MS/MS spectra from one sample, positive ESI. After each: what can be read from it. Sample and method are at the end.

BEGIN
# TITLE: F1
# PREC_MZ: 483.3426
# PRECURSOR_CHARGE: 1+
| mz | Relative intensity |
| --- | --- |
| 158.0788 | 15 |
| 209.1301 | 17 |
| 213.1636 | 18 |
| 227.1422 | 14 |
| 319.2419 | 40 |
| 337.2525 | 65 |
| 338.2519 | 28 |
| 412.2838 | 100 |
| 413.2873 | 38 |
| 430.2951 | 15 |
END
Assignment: Level 3: C26H43NO6 | [M+NH4]+ | glycocholic acid or isomer | CC(CCC(=O)NCC(=O)O)C1CCC2C3C(O)CC4CC(O)CCC4(C)C3CC(O)C12C. RT 5.5 min.
Assigned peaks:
213.1636 = C16H21+
227.1422 = C16H19O+
319.2419 = C24H31+
337.2525 = C24H33O+
338.2519 = C16H36NO6+
412.2838 = C26H38NO3+ loss of H9NO3
430.2951 = C26H40NO4+ loss of 2 H2O + NH3

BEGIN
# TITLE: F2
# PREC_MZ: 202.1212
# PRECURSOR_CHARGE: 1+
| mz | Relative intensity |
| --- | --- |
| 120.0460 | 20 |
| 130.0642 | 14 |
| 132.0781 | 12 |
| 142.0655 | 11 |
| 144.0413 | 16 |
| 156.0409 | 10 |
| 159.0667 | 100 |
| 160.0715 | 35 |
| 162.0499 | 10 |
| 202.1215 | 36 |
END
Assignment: Ion C13H16NO+, likely [M+H]+ of C13H15NO; structure open. RT 4.5 min.
Structure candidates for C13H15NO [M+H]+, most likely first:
2-butyl-1H-quinolin-4-one, CCCCc1cc(=O)c2ccccc2[nH]1 (38%)
something else (62%)
Assigned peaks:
130.0642 = C9H8N+ loss of C4H8O
142.0655 = C10H8N+ loss of C3H8O
159.0667 = C10H9NO+•
202.1215 = C13H16NO+ precursor

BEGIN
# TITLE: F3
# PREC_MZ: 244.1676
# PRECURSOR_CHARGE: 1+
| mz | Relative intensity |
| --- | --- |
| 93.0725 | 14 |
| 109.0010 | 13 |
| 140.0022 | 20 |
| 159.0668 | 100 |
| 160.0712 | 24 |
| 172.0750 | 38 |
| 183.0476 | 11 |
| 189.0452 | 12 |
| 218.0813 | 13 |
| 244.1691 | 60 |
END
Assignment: Ion C16H22NO+, likely [M+H]+ of C16H21NO; structure open. Likely class: Quinolines and derivatives. RT 4.8 min.
Structure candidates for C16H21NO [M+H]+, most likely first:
2-(5-methylhexyl)-1H-quinolin-4-one, CC(C)CCCCc1cc(=O)c2ccccc2[nH]1 (21%)
HHQ, CCCCCCCc1cc(=O)c2ccccc2[nH]1 (11%)
something else (68%)
Assigned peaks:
159.0668 = C10H9NO+•
172.0750 = C11H10NO+ loss of C5H12
244.1691 = C16H22NO+ precursor

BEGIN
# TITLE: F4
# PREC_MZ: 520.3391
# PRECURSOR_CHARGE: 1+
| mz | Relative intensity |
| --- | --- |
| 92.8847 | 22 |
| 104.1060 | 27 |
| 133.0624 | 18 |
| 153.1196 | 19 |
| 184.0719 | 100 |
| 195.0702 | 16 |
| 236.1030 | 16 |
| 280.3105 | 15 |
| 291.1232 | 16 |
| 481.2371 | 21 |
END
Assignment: Fragments are those of a lysophosphatidylcholine. Mass fits LPC 18:2, C26H50NO7P, as [M+H]+. The chain is known only by its carbons and double bonds. RT 6.4 min.
Assigned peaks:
104.1060 = C5H14NO+
236.1030 = C9H19NO4P+

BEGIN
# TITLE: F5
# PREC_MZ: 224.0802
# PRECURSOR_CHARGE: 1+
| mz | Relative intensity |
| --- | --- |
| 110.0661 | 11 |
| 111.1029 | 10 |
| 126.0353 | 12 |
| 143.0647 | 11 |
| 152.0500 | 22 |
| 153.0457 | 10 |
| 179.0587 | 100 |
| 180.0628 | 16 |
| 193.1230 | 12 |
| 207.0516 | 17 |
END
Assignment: Ion C13H10N3O+, likely [M+H]+ of C13H9N3O; structure open. RT 4.4 min.
Structure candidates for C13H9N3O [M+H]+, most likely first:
phenazine-1-carboxamide, NC(=O)c1cccc2nc3ccccc3nc12 (43%)
something else (57%)
Assigned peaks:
152.0500 = C11H6N+ loss of C2H4N2O
179.0587 = C12H7N2+ loss of CH3NO

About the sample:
Organism or sample type: Homo sapiens
Instrument: maXis
Study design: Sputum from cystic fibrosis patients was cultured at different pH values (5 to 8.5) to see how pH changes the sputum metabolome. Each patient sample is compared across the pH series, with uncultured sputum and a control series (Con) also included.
Clinical group: cystic fibrosis
Material: cystic fibrosis sputum
Treatment: culture in medium at set pH
Dose: pH 8
Dataset: WinCF pH Experiment Dec 2015
